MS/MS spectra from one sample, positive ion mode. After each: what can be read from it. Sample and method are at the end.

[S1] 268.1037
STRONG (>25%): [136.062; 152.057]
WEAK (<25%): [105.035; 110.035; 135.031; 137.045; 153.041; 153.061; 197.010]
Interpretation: Main product ions: 152.057 C5H6N5O+, 136.062 C5H6N5+. Likely formula C10H13N5O4 ([M+H]+, ion C10H14N5O4+). Class: Purine nucleosides. (p = 0.97). RT 0.4 min.
Candidates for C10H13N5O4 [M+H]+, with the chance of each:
  2'-Deoxyguanosine, N=c1nc(O)c2ncn(C3CC(O)C(CO)O3)c2[nH]1 (14%)
  other (86%)

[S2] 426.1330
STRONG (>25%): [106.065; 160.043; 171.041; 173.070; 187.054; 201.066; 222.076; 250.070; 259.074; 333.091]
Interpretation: Fragment formulas: 222.076 C11H12NO4+, 201.066 C11H9N2O2+, 160.043 C6H10NO2S+, 106.065 C7H8N+. Likely formula C18H23N3O7S ([M+H]+, ion C18H24N3O7S+). (p = 0.96). RT 2.9 min.
Candidates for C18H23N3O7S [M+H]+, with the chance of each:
  CC1(C)SC(C(NC(=O)C(N)c2ccccc2)C(=O)OCC(=O)O)NC1C(=O)O (in silico) (22%)
  other (78%)

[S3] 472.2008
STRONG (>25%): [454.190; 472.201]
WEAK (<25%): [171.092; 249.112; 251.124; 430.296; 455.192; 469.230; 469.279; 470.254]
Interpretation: Level 4: C20H30FN5O5S | [M+H]+. RT 3.3 min.

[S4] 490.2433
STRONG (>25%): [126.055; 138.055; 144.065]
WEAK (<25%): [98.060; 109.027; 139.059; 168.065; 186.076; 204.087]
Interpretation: Fragments: 144.065 C6H10NO3+, 138.055 C7H8NO2+, 126.055 C6H8NO2+. Composition C26H36NO8+; not identified further. (p = 0.99). RT 3.6 min.

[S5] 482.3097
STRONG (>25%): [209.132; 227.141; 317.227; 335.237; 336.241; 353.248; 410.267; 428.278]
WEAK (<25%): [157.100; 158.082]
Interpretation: Main product ions: 410.267 C26H36NO3+, 335.237 C24H31O+. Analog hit: 3alpha,6beta,7beta,12alpha-Tetrahydroxy-5beta-cholan-24-oic Acid | CC(CCC(=O)O)C1CCC2C3C(O)C(O)C4CC(O)CCC4(C)C3CC(O)C12C | [M+H]+ | delta +57.0215 | +C2H3NO. Formula C26H43NO7, [M+H]+. The formula is firmer than the structure. RT 3.9 min.

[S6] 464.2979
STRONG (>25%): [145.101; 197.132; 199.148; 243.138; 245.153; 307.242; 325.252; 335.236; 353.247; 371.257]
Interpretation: Fragment formulas: 353.247 C24H33O2+, 325.252 C23H33O+, 307.242 C23H31+, 243.138 C16H19O2+. Likely formula C26H41NO6 ([M+H]+, ion C26H42NO6+). (p = 0.98). RT 4.2 min.
Candidates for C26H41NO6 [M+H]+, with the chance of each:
  CC(CCC(=O)NCC(=O)O)C1CCC2C3C(O)CC4CC(O)CCC4(C)C3CC(=O)C12C (in silico) (17%)
  other (83%)

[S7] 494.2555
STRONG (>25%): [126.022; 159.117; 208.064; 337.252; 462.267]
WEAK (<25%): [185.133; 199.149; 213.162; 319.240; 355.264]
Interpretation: Composition C26H40NO6S+; not identified further. This ion alone may not settle the call. (p = 0.93). RT 4.4 min.

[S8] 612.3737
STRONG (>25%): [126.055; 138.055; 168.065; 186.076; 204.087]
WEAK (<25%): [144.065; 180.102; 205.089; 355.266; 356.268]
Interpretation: Fragment formulas: 204.087 C8H14NO5+, 186.076 C8H12NO4+, 138.055 C7H8NO2+, 126.055 C6H8NO2+. Likely formula C32H53NO10 ([M+H]+, ion C32H54NO10+). Class: Steroids and steroid derivatives. (p = 0.96). RT 4.4 min.
Candidates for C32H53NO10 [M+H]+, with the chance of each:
  CC(=O)NC1C(OC2CCC3(C)C(C2)C(O)C(O)C2C4CCC(C(C)CCC(=O)O)C4(C)CCC23)OC(CO)C(O)C1O (12%)
  CC(=O)NC1C(OC2CCC3(C)C(C2)CC(O)C2C3CC(O)C3(C)C(C(C)CCC(=O)O)CCC23)OC(CO)C(O)C1O (11%)
  CC(=O)NC1C(OC2C(O)C3C4CCC(C(C)CCC(=O)O)C4(C)CCC3C3(C)CCC(O)CC23)OC(CO)C(O)C1O (in silico) (6%)
  other (71%)

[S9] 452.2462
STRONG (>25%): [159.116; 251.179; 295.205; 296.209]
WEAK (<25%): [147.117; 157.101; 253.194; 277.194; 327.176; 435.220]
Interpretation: Fragment formulas: 435.220 C24H35O5S+, 327.176 C21H27OS+, 295.205 C21H27O+, 277.194 C21H25+, 251.179 C19H23+, 159.116 C12H15+. Likely formula C24H37NO5S ([M+H]+, ion C24H38NO5S+). Class: Steroids and steroid derivatives. (p = 0.74). RT 4.5 min.

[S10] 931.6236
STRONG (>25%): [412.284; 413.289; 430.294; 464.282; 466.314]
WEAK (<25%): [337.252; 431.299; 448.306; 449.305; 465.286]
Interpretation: Peaks explained: 430.294 C26H40NO4+, 412.284 C26H38NO3+. Composition C52H87N2O12+; not identified further. (p = 1.00). RT 4.8 min.
Candidates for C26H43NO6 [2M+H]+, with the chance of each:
  glycocholic acid, CC(CCC(=O)NCC(=O)O)C1CCC2C3C(O)CC4CC(O)CCC4(C)C3CC(O)C12C (30%)
  other (70%)

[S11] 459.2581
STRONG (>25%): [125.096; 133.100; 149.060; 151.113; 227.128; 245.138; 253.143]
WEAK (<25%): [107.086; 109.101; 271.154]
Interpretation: Main product ions: 253.143 C14H21O4+, 245.138 C12H21O5+, 227.128 C12H19O4+, 149.060 C9H9O2+, 133.100 C10H13+, 125.096 C8H13O+. Composition C23H39O9+; not identified further. (p = 0.96). RT 5.3 min.

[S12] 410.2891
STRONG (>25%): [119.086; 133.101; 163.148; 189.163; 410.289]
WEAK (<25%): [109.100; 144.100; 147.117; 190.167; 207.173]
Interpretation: Assigned ions: 189.163 C14H21+, 119.086 C9H11+. Composition C23H40NO5+; not identified further. (p = 0.98). RT 5.7 min.

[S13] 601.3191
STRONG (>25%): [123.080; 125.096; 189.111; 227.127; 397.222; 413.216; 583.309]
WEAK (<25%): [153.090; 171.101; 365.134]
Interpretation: Assigned ions: 413.216 C21H33O8+, 227.127 C12H19O4+, 189.111 C9H17O4+. Likely formula C30H48O12 ([M+H]+, ion C30H49O12+). (p = 0.91). RT 5.7 min.

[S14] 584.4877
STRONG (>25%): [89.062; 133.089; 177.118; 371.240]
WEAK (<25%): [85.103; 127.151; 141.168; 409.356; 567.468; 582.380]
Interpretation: Unassigned. RT 7.9 min.

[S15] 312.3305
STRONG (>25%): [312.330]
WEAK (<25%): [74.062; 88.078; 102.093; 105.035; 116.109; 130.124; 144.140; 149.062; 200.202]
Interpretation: No confident match or formula. RT 9.2 min.

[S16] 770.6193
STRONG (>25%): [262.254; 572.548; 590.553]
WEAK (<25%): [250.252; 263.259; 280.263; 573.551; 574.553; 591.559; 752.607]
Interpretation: Fragment formulas: 590.553 C38H72NO3+, 262.254 C18H32N+. [M+H]+ of HexCer 38:2;O3, C44H83NO9. (p = 0.99). RT 10.5 min.

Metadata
Organism: Homo sapiens
Instrument: maXis
Study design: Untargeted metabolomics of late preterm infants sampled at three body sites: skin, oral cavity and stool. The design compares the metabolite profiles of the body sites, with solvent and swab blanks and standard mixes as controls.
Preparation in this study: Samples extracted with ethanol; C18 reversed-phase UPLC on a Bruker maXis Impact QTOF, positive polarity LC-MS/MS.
Method: C18 RP-UPLC maXis Impact positive mode
Clinical group: healthy late preterm infant
Material: feces
